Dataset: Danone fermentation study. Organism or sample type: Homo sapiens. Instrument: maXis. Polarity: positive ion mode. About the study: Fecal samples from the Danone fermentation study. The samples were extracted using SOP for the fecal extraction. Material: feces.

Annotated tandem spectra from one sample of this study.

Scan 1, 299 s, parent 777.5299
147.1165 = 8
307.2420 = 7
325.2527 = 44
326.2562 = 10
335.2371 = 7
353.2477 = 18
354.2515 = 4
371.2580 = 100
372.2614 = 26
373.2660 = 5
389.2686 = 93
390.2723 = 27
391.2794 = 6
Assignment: Composition C48H73O8+; not identified further.
Assigned peaks: 147.1165 C11H15+; 307.2420 C23H31+; 325.2527 C23H33O+; 335.2371 C24H31O+; 353.2477 C24H33O2+; 371.2580 C24H35O3+; 389.2686 C24H37O4+

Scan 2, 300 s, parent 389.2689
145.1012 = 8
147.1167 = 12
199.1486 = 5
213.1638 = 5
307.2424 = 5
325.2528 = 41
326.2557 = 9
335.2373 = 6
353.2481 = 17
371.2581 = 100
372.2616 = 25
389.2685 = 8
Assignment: Composition C24H37O4+; not identified further. Class: Steroids and steroid derivatives.
Assigned peaks: 145.1012 C11H13+; 147.1167 C11H15+; 199.1486 C15H19+; 213.1638 C16H21+; 307.2424 C23H31+ (CH6O4 lost); 325.2528 C23H33O+ (CH2O2 + H2O lost); 335.2373 C24H31O+ (3 H2O lost); 353.2481 C24H33O2+ (2 H2O lost); 371.2581 C24H35O3+ (H2O lost); 389.2685 C24H37O4+ (precursor)

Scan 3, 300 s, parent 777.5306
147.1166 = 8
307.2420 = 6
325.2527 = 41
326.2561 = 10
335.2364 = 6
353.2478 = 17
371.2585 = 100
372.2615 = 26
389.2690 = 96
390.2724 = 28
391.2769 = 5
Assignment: Composition C48H73O8+; not identified further. Class: Steroids and steroid derivatives.
Assigned peaks: 147.1166 C11H15+; 307.2420 C23H31+; 325.2527 C23H33O+; 335.2364 C24H31O+; 353.2478 C24H33O2+; 371.2585 C24H35O3+; 389.2690 C24H37O4+

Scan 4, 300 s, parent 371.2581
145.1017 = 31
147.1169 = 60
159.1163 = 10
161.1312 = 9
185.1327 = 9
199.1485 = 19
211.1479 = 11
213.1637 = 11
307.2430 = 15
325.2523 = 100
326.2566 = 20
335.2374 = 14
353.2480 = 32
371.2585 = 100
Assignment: Composition C24H35O3+; not identified further.
Assigned peaks: 145.1017 C11H13+; 147.1169 C11H15+; 159.1163 C12H15+; 185.1327 C14H17+; 199.1485 C15H19+; 211.1479 C16H19+; 213.1637 C16H21+; 307.2430 C23H31+ (CH2O2 + H2O lost); 325.2523 C23H33O+ (CH2O2 lost); 335.2374 C24H31O+ (2 H2O lost); 353.2480 C24H33O2+ (H2O lost); 371.2585 C24H35O3+ (precursor)

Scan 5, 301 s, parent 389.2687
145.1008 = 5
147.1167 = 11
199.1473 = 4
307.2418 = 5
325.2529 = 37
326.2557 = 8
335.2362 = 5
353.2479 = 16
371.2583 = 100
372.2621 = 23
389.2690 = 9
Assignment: Composition C24H37O4+; not identified further. Class: Steroids and steroid derivatives.
Assigned peaks: 145.1008 C11H13+; 147.1167 C11H15+; 199.1473 C15H19+; 307.2418 C23H31+ (CH6O4 lost); 325.2529 C23H33O+ (CH2O2 + H2O lost); 335.2362 C24H31O+ (3 H2O lost); 353.2479 C24H33O2+ (2 H2O lost); 371.2583 C24H35O3+ (H2O lost); 389.2690 C24H37O4+ (precursor)

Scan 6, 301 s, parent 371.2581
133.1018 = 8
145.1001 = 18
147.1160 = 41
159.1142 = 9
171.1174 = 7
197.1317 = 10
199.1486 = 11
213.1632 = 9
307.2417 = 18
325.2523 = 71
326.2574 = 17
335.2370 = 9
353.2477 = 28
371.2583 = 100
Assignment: Composition C24H35O3+; not identified further.
Assigned peaks: 133.1018 C10H13+; 145.1001 C11H13+; 147.1160 C11H15+; 171.1174 C13H15+; 197.1317 C15H17+; 199.1486 C15H19+; 213.1632 C16H21+; 307.2417 C23H31+ (CH2O2 + H2O lost); 325.2523 C23H33O+ (CH2O2 lost); 335.2370 C24H31O+ (2 H2O lost); 353.2477 C24H33O2+ (H2O lost); 371.2583 C24H35O3+ (precursor)

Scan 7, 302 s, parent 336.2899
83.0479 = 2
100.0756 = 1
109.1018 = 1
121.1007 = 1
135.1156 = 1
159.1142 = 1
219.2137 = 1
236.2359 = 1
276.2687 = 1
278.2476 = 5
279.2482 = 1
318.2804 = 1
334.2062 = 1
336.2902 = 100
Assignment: Composition C21H38NO2+; not identified further.
Assigned peaks: 100.0756 C5H10NO+; 109.1018 C8H13+; 121.1007 C9H13+; 135.1156 C10H15+; 236.2359 C16H30N+; 276.2687 C19H34N+ (C2H4O2 lost); 278.2476 C18H32NO+ (C3H6O lost); 318.2804 C21H36NO+ (H2O lost); 336.2902 C21H38NO2+ (precursor)

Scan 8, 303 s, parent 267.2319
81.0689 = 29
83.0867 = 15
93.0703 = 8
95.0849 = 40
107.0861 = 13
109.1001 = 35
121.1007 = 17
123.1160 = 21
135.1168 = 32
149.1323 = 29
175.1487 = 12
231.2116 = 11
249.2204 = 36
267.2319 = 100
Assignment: Composition C17H31O2+; not identified further.
Assigned peaks: 81.0689 C6H9+; 93.0703 C7H9+; 95.0849 C7H11+; 107.0861 C8H11+; 109.1001 C8H13+; 121.1007 C9H13+; 123.1160 C9H15+; 135.1168 C10H15+; 149.1323 C11H17+; 231.2116 C17H27+ (2 H2O lost); 249.2204 C17H29O+ (H2O lost); 267.2319 C17H31O2+ (precursor)

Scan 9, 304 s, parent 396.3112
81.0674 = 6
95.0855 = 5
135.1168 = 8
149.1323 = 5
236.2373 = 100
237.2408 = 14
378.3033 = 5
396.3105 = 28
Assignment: Composition C23H42NO4+; not identified further.
Assigned peaks: 95.0855 C7H11+; 135.1168 C10H15+; 149.1323 C11H17+; 236.2373 C16H30N+; 396.3105 C23H42NO4+ (precursor)

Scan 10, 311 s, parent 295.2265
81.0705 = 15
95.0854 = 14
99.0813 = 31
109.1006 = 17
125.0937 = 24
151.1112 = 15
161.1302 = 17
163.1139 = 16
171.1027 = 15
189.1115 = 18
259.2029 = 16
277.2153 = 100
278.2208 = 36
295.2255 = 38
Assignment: Composition C18H31O3+; not identified further.
Assigned peaks: 81.0705 C6H9+; 95.0854 C7H11+; 99.0813 C6H11O+; 109.1006 C8H13+; 151.1112 C10H15O+; 277.2153 C18H29O2+ (H2O lost); 295.2255 C18H31O3+ (precursor)

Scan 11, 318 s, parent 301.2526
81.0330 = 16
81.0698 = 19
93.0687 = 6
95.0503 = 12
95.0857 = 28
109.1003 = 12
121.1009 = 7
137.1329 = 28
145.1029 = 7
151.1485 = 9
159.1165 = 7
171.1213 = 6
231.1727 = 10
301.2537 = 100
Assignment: Composition C21H33O+; not identified further.
Assigned peaks: 81.0330 C5H5O+; 81.0698 C6H9+; 95.0857 C7H11+; 109.1003 C8H13+; 121.1009 C9H13+; 137.1329 C10H17+; 151.1485 C11H19+; 159.1165 C12H15+; 301.2537 C21H33O+ (precursor)
Structure candidates for C21H32O [M+H]+, most likely first: Allylestrenol, C=CCC1(O)CCC2C3CCC4=CCCCC4C3CCC21C: 0.14; CC(=O)C=C(C)C=CC=C(C)CCC1=C(C)CCCC1(C)C: 0.04; something else: 0.82

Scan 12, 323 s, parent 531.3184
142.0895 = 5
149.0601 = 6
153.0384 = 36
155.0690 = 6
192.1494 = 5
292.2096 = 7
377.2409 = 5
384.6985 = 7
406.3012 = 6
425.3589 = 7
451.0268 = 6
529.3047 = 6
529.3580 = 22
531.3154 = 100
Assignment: Unassigned.

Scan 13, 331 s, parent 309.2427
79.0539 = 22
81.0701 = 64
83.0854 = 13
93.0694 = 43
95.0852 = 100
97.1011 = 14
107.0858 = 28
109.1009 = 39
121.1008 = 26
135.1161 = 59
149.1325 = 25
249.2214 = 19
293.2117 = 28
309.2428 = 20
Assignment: Level 3: related to the [M+H-H2O]+ ion of Avocadene 2-acetate, C=CCCCCCCCCCCCC(O)CC(CO)OC(C)=O, with -H2 (-2.0157 Da). 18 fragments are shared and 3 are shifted. That gives C19H33O3+. The formula is firmer than the structure.
Assigned peaks: 79.0539 C6H7+; 81.0701 C6H9+; 83.0854 C6H11+; 93.0694 C7H9+; 95.0852 C7H11+; 107.0858 C8H11+; 109.1009 C8H13+; 121.1008 C9H13+; 135.1161 C10H15+; 149.1325 C11H17+; 249.2214 C17H29O+ (C2H4O2 lost); 309.2428 C19H33O3+ (precursor)

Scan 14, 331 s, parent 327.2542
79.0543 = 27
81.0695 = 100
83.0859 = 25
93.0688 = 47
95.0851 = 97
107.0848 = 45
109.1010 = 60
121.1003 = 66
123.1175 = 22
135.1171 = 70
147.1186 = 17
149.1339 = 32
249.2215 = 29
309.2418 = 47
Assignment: C19H35O4+; most likely C19H34O4 as [M+H]+. No structure assigned.
Assigned peaks: 79.0543 C6H7+; 81.0695 C6H9+; 83.0859 C6H11+; 93.0688 C7H9+; 95.0851 C7H11+; 107.0848 C8H11+; 109.1010 C8H13+; 121.1003 C9H13+; 123.1175 C9H15+; 135.1171 C10H15+; 249.2215 C17H29O+ (C2H6O3 lost); 309.2418 C19H33O3+ (H2O lost)
Structure candidates for C19H34O4 [M+H]+, most likely first: Avocadyne Acetate, C#CCCCCCCCCCCCC(O)CC(O)COC(C)=O: 0.30; 1,2-dihydroxyheptadec-16-yn-4-yl acetate, C#CCCCCCCCCCCCC(CC(O)CO)OC(C)=O: 0.05; something else: 0.65

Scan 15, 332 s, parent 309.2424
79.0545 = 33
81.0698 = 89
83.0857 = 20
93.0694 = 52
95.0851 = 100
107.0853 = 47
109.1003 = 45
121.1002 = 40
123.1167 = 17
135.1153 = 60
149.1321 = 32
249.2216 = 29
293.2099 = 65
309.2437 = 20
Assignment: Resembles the [M+H-H2O]+ spectrum of Avocadene 2-acetate (C=CCCCCCCCCCCCC(O)CC(CO)OC(C)=O, m/z 311.2581); the precursor differs by -H2. 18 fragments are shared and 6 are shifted. That gives C19H33O3+. Treat the relationship as a lead only. Co-elutes with 14, which gives this ion as a fragment: possibly formed in the source.
Assigned peaks: 79.0545 C6H7+; 81.0698 C6H9+; 83.0857 C6H11+; 93.0694 C7H9+; 95.0851 C7H11+; 107.0853 C8H11+; 109.1003 C8H13+; 121.1002 C9H13+; 123.1167 C9H15+; 149.1321 C11H17+; 249.2216 C17H29O+ (C2H4O2 lost); 309.2437 C19H33O3+ (precursor)

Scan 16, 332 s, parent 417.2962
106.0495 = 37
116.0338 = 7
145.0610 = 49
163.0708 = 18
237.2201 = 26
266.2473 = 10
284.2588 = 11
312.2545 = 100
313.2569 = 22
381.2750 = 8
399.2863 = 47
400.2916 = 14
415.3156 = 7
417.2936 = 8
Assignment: C21H41N2O6+; most likely C21H40N2O6 as [M+H]+. No structure assigned.
Assigned peaks: 106.0495 C3H8NO3+; 116.0338 C4H6NO3+; 145.0610 C5H9N2O3+; 163.0708 C5H11N2O4+; 237.2201 C16H29O+; 266.2473 C17H32NO+; 284.2588 C17H34NO2+; 312.2545 C18H34NO3+; 381.2750 C21H37N2O4+ (2 H2O lost); 399.2863 C21H39N2O5+ (H2O lost); 417.2936 C21H41N2O6+ (precursor)
Structure candidates for C21H40N2O6 [M+H]+, most likely first: CCCCCCCCCCCCCC(O)CC(=O)NCC(=O)NC(CO)C(=O)O (in silico): 0.20; CC(C)CCCCCCCCCCC(O)CC(=O)NCC(=O)NC(CO)C(=O)O (in silico): 0.04; something else: 0.76

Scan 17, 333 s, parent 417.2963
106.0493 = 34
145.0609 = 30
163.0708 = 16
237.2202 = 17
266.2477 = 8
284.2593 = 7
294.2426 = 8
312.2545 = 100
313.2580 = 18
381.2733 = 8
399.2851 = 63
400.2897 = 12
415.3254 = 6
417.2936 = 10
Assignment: C21H41N2O6+; most likely C21H40N2O6 as [M+H]+. No structure assigned.
Assigned peaks: 106.0493 C3H8NO3+; 145.0609 C5H9N2O3+; 163.0708 C5H11N2O4+; 237.2202 C16H29O+; 266.2477 C17H32NO+; 284.2593 C17H34NO2+; 294.2426 C18H32NO2+; 312.2545 C18H34NO3+; 381.2733 C21H37N2O4+ (2 H2O lost); 399.2851 C21H39N2O5+ (H2O lost); 417.2936 C21H41N2O6+ (precursor)
Structure candidates for C21H40N2O6 [M+H]+, most likely first: CCCCCCCCCCCCCC(O)CC(=O)NCC(=O)NC(CO)C(=O)O (in silico): 0.20; CC(C)CCCCCCCCCCC(O)CC(=O)NCC(=O)NC(CO)C(=O)O (in silico): 0.04; something else: 0.76

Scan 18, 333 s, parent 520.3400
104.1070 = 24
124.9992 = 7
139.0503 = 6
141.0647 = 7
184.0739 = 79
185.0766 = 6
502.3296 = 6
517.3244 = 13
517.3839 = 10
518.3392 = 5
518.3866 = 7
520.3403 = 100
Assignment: Level 3: LPC 18:2 | C26H50NO7P | [M+H]+.
Assigned peaks: 104.1070 C5H14NO+; 124.9992 C2H6O4P+; 184.0739 C5H15NO4P+; 502.3296 C26H49NO6P+ (H2O lost); 520.3403 C26H51NO7P+ (precursor)

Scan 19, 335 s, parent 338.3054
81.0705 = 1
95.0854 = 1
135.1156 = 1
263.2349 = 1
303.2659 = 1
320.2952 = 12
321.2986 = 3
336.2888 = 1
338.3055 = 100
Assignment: Composition C21H40NO2+; not identified further.
Assigned peaks: 81.0705 C6H9+; 95.0854 C7H11+; 135.1156 C10H15+; 320.2952 C21H38NO+ (H2O lost); 338.3055 C21H40NO2+ (precursor)

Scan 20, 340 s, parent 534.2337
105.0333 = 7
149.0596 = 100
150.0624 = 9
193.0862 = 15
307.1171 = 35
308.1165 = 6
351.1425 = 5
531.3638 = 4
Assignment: C27H36NO10+; most likely C27H32O10 as [M+NH4]+. No structure assigned.
Assigned peaks: 105.0333 C7H5O+; 149.0596 C9H9O2+; 193.0862 C11H13O3+; 307.1171 C16H19O6+; 351.1425 C18H23O7+
Structure candidates for C27H32O10 [M+NH4]+, most likely first: O=C(CCCC(=O)OCCOCCOC(=O)c1ccccc1)OCCOCCOC(=O)c1ccccc1 (in silico): 0.20; something else: 0.80
